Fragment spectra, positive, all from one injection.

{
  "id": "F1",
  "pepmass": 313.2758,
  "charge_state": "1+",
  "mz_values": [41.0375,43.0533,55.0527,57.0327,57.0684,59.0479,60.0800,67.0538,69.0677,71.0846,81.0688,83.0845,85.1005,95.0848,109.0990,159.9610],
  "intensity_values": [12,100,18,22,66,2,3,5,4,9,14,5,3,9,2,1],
  "assignment": ["C3H5+","C3H7+","","C3H5O+","","","","C5H7+","","C5H11+","C6H9+","C6H11+","","C7H11+","",""]
}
Ion formula C19H37O3+; adduct and structure open. (p = 0.99). Elutes at 8.5 min.

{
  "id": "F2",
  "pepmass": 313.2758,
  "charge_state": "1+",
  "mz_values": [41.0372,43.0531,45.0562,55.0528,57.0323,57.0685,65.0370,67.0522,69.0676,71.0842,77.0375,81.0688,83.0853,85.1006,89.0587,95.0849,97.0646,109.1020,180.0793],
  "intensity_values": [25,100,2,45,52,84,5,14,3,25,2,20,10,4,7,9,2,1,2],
  "assignment": ["","C3H7+","","","C3H5O+","","","","","C5H11+","","C6H9+","C6H11+","C6H13+","","C7H11+","","",""]
}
Ion formula C19H37O3+; adduct and structure open. (p = 0.99). Elutes at 8.5 min.

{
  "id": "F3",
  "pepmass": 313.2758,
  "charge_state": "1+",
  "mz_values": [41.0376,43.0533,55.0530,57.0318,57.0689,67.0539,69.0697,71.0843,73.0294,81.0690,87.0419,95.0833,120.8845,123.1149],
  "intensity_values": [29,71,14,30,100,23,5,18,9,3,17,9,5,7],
  "assignment": ["C3H5+","C3H7+","C4H7+","","C4H9+","C5H7+","C5H9+","C5H11+","","","","","",""]
}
Ion formula C19H37O3+; adduct and structure open. (p = 0.99). Elutes at 8.6 min.

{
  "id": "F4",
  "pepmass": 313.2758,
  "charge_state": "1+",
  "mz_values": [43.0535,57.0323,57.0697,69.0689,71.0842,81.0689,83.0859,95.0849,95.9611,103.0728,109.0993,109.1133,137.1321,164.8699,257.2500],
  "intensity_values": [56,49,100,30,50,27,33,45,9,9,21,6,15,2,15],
  "assignment": ["C3H7+","C3H5O+","C4H9+","C5H9+","C5H11+","C6H9+","C6H11+","C7H11+","","","","","C10H17+","",""]
}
Ion formula C19H37O3+; adduct and structure open. Class: Glycerolipids. (p = 1.00). Elutes at 8.6 min.

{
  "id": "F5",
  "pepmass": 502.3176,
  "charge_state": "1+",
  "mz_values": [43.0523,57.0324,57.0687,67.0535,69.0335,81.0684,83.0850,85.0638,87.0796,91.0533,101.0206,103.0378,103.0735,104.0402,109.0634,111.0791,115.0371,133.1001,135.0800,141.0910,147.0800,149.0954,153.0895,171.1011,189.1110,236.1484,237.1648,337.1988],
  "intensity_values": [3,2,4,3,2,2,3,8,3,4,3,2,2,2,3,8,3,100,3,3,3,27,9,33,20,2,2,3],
  "assignment": ["","","","","","","","C5H9O+","","C7H7+","","","","","C7H9O+","","","C10H13+","","","C10H11O+","C10H13O+","C9H13O2+","C9H15O3+","C9H17O4+","","",""]
}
Level 3: C29H40O6 | [M+NH4]+ | c1(CCC)ccc(C2OC(CCC)C3OC(c4ccc(CCC)cc4)OC(C(O)CO)C3O2)cc1 or isomer. Elutes at 8.7 min.

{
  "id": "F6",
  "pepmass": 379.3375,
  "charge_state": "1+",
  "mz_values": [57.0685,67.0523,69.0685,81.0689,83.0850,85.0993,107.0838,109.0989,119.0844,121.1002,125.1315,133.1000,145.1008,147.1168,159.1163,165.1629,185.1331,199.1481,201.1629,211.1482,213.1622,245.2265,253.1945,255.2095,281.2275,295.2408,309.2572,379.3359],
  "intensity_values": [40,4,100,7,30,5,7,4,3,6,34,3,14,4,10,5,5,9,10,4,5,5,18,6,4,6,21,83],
  "assignment": ["C4H9+","","C5H9+","C6H9+","C6H11+","","","","","C9H13+","C9H17+","","C11H13+","C11H15+","C12H15+","C12H21+","","","C15H21+","","C16H21+","","C19H25+","C19H27+","","C22H31+ loss of C6H12","C23H33+ loss of C5H10","C28H43+ precursor"]
}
Ion formula C28H43+; adduct and structure open. Class: Steroids and steroid derivatives. (p = 1.00). Elutes at 8.7 min.
Structure candidates, most likely first: Ergosterol, CC(C)C(C)C=CC(C)C1CCC2C3=CC=C4CC(O)CCC4(C)C3CCC21C as [M+H-H2O]+: 0.26 | CC(C)C(C)C=CC(C)C1CCC2C3C(O)C=C4CC(O)CCC4(C)C3CCC12C as [M+H-2H2O]+: 0.08 | CC1=C(C=CC2=CCCC3(C)C2CCC3C(C)C=CC(C)C(C)C)CC(O)CC1 as [M+H-H2O]+: 0.04 | ergosta-7,22-diene-3beta,6beta-diol, CC(C)C(C)C=CC(C)C1CCC2C3=CC(O)C4CC(O)CCC4(C)C3CCC21C as [M+H-2H2O]+: 0.03 | something else: 0.59

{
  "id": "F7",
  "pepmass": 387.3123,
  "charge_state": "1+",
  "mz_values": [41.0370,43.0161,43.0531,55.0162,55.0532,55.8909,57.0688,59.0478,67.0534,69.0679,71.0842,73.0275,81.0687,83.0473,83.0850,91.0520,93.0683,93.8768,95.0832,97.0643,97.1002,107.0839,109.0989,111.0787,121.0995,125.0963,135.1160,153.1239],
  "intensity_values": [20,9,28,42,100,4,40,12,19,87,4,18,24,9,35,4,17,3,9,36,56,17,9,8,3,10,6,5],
  "assignment": ["","","C3H7+","","C4H7+","","C4H9+","C3H7O+","C5H7+","","","C3H5O2+","C6H9+","","C6H11+","","C7H9+","","","C6H9O+","C7H13+","C8H11+","","","","C8H13O+","C10H15+",""]
}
Likely formula C22H42O5 ([M+H]+, ion C22H43O5+). (p = 0.99). Elutes at 8.7 min.

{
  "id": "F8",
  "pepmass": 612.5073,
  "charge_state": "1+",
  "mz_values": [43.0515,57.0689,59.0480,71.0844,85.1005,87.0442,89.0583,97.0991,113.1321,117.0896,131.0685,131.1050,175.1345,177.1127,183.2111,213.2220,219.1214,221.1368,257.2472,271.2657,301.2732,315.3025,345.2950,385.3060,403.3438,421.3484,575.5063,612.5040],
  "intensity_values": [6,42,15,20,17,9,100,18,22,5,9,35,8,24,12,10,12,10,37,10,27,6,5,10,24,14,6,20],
  "assignment": ["","C4H9+","C3H7O+","C5H11+","C6H13+","C4H7O2+","","","C8H17+","C6H13O2+","C6H11O3+","C7H15O2+","","","","","C10H19O5+","","C16H33O2+","","C18H37O3+","C23H39+","","","","C23H49O6+","","C32H70NO9+ precursor"]
}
Ion formula C32H70NO9+; adduct and structure open. Class: Organooxygen compounds. (p = 0.95). Elutes at 8.9 min.

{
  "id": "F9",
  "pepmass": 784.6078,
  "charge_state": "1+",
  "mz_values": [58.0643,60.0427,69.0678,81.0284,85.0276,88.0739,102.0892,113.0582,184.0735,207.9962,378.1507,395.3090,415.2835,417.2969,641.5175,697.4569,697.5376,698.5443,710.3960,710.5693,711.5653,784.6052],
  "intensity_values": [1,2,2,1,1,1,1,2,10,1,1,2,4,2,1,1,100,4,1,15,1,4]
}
No confident match or formula. Elutes at 8.9 min.

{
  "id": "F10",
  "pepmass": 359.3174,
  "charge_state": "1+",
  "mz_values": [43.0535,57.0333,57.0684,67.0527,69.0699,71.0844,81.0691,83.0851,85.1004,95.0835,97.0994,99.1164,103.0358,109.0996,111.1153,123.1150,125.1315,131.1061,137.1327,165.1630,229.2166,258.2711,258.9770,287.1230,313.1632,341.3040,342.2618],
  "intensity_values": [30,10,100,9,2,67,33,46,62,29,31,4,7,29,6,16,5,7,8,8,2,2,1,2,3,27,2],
  "assignment": ["","C3H5O+","","","C5H9+","C5H11+","C6H9+","C6H11+","C6H13+","","","C7H15+","","C8H13+","C8H15+","","","","","","","","","","","C21H41O3+ loss of H2O",""]
}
C21H42O4, seen as [M+H]+: MG 18:0. (monoacylglycerol). Elutes at 9.0 min.

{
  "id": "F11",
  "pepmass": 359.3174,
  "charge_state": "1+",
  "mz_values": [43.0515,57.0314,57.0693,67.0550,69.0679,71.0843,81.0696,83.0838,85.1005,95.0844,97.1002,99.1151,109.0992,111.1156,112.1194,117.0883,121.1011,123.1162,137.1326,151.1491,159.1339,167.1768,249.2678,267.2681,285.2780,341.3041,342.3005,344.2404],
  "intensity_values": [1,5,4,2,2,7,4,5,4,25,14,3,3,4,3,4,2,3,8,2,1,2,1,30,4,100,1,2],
  "assignment": ["","","C4H9+","","","C5H11+","C6H9+","","C6H13+","C7H11+","C7H13+","","","C8H15+","","","C9H13+","C9H15+","C10H17+","","","","","C18H35O+ loss of C3H8O3","C18H37O2+ loss of C3H6O2","C21H41O3+ loss of H2O","",""]
}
C21H42O4, [M+H]+: MG 18:0 or an isomer (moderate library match). Compound class: monoacylglycerol. Elutes at 9.0 min.

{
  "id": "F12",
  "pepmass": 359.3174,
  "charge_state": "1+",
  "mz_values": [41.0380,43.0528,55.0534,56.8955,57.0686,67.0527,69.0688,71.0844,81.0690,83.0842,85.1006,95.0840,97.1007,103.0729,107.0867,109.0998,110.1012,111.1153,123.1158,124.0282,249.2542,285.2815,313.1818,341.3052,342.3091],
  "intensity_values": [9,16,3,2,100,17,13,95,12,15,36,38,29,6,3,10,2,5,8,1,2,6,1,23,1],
  "assignment": ["","","C4H7+","","C4H9+","","C5H9+","C5H11+","C6H9+","C6H11+","C6H13+","C7H11+","C7H13+","","","C8H13+","","C8H15+","C9H15+","","","","","",""]
}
[M+H]+ of MG 18:0, C21H42O4; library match, given at the level the spectrum supports. Elutes at 9.0 min.

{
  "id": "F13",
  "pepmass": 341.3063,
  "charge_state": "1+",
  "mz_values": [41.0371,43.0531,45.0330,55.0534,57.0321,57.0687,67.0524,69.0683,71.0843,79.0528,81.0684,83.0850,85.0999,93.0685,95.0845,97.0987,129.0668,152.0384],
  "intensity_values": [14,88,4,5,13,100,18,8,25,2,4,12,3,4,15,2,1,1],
  "assignment": ["","C3H7+","","C4H7+","","C4H9+","","","C5H11+","","C6H9+","C6H11+","","","C7H11+","","",""]
}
Ion formula C21H41O3+; adduct and structure open. (p = 1.00). Elutes at 9.0 min.

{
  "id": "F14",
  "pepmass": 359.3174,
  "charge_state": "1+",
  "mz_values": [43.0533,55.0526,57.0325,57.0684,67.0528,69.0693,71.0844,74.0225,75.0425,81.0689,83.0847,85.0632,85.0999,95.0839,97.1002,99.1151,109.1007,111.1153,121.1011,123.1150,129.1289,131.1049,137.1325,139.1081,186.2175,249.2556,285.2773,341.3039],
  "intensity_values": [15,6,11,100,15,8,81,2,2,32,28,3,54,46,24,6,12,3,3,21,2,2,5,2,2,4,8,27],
  "assignment": ["","","C3H5O+","","","C5H9+","C5H11+","","","C6H9+","C6H11+","","C6H13+","","C7H13+","","C8H13+","C8H15+","C9H13+","","","","C10H17+","","","","","C21H41O3+ loss of H2O"]
}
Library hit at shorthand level: MG 18:0 | C21H42O4 | [M+H]+. The spectrum gives chain length, not branching or attachment site. Compound class: monoacylglycerol. Elutes at 9.1 min.

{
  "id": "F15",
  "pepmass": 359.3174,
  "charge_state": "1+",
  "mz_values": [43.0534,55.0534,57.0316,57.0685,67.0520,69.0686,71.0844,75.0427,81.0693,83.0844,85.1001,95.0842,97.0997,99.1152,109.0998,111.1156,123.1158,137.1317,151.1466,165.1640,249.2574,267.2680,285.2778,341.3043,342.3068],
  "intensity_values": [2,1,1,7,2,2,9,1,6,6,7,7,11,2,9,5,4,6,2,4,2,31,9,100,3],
  "assignment": ["","C4H7+","","","","C5H9+","C5H11+","C3H7O2+","C6H9+","C6H11+","C6H13+","C7H11+","C7H13+","C7H15+","C8H13+","C8H15+","C9H15+","C10H17+","C11H19+","","C18H33+","C18H35O+ loss of C3H8O3","C18H37O2+ loss of C3H6O2","C21H41O3+ loss of H2O",""]
}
Tentative: MG 18:0 (C21H42O4, [M+H]+). Elutes at 9.1 min.

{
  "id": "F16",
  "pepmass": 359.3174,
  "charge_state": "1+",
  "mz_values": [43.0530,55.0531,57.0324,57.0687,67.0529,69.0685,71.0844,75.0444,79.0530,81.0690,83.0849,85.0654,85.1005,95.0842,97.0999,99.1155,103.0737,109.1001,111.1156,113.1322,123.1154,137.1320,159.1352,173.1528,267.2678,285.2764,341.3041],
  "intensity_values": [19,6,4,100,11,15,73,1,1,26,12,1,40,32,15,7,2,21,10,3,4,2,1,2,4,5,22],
  "assignment": ["","C4H7+","C3H5O+","C4H9+","C5H7+","C5H9+","C5H11+","C3H7O2+","C6H7+","C6H9+","C6H11+","","C6H13+","C7H11+","C7H13+","C7H15+","","C8H13+","C8H15+","","C9H15+","C10H17+","","","","","C21H41O3+ loss of H2O"]
}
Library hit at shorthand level: MG 18:0 | C21H42O4 | [M+H]+. Elutes at 9.1 min.

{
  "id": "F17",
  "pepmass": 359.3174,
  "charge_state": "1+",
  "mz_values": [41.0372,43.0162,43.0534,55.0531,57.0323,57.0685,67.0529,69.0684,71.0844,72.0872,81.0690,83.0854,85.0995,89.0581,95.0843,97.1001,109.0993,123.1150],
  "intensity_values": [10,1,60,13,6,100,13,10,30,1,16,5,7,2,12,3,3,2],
  "assignment": ["","","C3H7+","C4H7+","C3H5O+","C4H9+","C5H7+","","C5H11+","","C6H9+","C6H11+","","","C7H11+","","",""]
}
Likely formula C21H42O4 ([M+H]+, ion C21H43O4+). Class: Glycerolipids. (p = 0.99). Elutes at 9.1 min.

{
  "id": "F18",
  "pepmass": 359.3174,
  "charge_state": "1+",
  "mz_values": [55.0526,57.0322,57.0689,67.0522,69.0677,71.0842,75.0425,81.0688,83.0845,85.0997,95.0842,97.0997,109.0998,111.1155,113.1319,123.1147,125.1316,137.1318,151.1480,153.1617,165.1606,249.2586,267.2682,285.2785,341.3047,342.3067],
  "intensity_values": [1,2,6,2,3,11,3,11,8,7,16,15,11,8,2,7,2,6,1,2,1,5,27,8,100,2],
  "assignment": ["","C3H5O+","C4H9+","","","C5H11+","","C6H9+","C6H11+","C6H13+","C7H11+","C7H13+","C8H13+","C8H15+","","","C9H17+","C10H17+","C11H19+","","","","","C18H37O2+ loss of C3H6O2","C21H41O3+ loss of H2O",""]
}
Lipid MG 18:0 (C21H42O4, [M+H]+), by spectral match. Elutes at 9.1 min.

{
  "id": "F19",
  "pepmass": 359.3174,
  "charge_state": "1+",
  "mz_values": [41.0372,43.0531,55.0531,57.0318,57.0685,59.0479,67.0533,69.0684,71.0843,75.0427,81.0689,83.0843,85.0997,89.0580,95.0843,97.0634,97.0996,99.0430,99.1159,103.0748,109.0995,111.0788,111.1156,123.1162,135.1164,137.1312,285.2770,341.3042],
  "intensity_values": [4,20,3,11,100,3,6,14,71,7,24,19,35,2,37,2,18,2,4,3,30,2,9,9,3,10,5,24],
  "assignment": ["","","C4H7+","","C4H9+","","C5H7+","","C5H11+","C3H7O2+","C6H9+","C6H11+","C6H13+","","C7H11+","","C7H13+","","C7H15+","","","","C8H15+","C9H15+","C10H15+","C10H17+","","C21H41O3+ loss of H2O"]
}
C21H42O4, seen as [M+H]+: MG 18:0. Elutes at 9.1 min.

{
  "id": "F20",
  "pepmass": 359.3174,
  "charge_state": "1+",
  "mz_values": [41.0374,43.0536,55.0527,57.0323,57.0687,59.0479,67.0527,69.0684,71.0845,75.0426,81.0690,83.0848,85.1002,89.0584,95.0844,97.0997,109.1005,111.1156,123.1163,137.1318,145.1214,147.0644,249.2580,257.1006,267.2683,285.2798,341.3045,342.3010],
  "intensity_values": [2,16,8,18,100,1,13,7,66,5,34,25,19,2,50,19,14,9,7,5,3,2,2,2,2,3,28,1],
  "assignment": ["","","","C3H5O+","C4H9+","","","","C5H11+","","C6H9+","C6H11+","C6H13+","","C7H11+","C7H13+","C8H13+","C8H15+","C9H15+","C10H17+","","","","","","","C21H41O3+ loss of H2O",""]
}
[M+H]+ of MG 18:0, C21H42O4; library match, given at the level the spectrum supports. Compound class: monoacylglycerol. Elutes at 9.1 min.

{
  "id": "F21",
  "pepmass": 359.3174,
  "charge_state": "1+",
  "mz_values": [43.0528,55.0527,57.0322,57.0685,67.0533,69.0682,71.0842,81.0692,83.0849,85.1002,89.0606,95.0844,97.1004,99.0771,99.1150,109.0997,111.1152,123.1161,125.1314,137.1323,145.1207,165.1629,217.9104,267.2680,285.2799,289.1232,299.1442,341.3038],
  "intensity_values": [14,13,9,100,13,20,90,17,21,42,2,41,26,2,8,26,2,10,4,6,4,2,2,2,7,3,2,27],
  "assignment": ["","","C3H5O+","","C5H7+","","C5H11+","C6H9+","C6H11+","C6H13+","","C7H11+","C7H13+","","","C8H13+","C8H15+","C9H15+","","C10H17+","","","","","","","","C21H41O3+ loss of H2O"]
}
MG 18:0, C21H42O4, [M+H]+ (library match). Elutes at 9.2 min.

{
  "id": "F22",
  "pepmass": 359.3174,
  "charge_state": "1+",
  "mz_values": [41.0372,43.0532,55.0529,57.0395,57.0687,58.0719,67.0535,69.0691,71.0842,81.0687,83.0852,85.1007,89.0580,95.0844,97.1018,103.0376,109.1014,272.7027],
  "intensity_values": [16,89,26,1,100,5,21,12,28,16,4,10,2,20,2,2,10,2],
  "assignment": ["","C3H7+","","","C4H9+","","C5H7+","C5H9+","C5H11+","C6H9+","C6H11+","C6H13+","","C7H11+","","","C8H13+",""]
}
Likely formula C21H42O4 ([M+H]+, ion C21H43O4+). Class: Glycerolipids. (p = 0.99). Elutes at 9.2 min.

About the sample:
Sample origin: Aspergillus christenseniae
MS platform: 6545 Q-TOF LC/MS
Study design: Screening of filamentous fungi for production of quinones (toluquinone, terreic acid, anthraquinones) on several agar and liquid media. Extracts of colonies, agar or supernatant were analysed by UHPLC-DAD-QTOF MS to see which strains and media yield the quinones.
Setting: agar plate screening
Strain: IBT 22043
Medium: malt extract autolysate agar
Data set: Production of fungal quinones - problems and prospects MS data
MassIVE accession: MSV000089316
